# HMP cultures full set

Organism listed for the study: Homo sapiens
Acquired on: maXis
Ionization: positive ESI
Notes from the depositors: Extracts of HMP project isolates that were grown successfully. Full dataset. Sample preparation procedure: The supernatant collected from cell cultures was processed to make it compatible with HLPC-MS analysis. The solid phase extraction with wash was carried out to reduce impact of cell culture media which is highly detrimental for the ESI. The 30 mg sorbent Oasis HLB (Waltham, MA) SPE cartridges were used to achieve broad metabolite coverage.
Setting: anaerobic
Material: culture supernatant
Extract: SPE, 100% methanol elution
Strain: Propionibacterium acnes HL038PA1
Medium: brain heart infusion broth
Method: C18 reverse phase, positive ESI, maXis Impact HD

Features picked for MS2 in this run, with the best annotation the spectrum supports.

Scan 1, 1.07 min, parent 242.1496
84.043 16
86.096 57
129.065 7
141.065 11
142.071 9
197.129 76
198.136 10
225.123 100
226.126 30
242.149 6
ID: The ion is C11H20N3O3+. Likely class: Carboxylic acids and derivatives. (p = 0.96).
Fragment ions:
242.149 C11H20N3O3+ precursor
225.123 C11H17N2O3+ loss of NH3
197.129 C10H17N2O2+ loss of CH3NO
141.065 C6H9N2O2+
129.065 C5H9N2O2+
86.096 C5H12N+
84.043 C4H6NO+

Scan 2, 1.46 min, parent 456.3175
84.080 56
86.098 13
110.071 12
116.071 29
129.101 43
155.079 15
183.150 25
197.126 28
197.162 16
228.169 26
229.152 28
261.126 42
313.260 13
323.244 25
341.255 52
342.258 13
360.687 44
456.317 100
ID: C22H42N5O5+; most likely C22H41N5O5 as [M+H]+. No structure assigned. (p = 0.93).
Fragment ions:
456.317 C22H42N5O5+ precursor
341.255 C17H33N4O3+
323.244 C17H31N4O2+
228.169 C11H22N3O2+
197.126 C8H15N5O+•
183.150 C10H19N2O+
155.079 C5H9N5O+•
129.101 C6H13N2O+
116.071 C5H10NO2+
110.071 C5H8N3+
84.080 C5H10N+

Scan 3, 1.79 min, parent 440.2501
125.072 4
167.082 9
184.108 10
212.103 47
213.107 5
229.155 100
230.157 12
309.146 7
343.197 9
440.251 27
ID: C20H34N5O6+; most likely C20H33N5O6 as [M+H]+. No structure assigned. (p = 0.96).
Fragment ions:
440.251 C20H34N5O6+ precursor
343.197 C15H27N4O5+ loss of C5H7NO
229.155 C11H21N2O3+
212.103 C9H14N3O3+
184.108 C8H14N3O2+
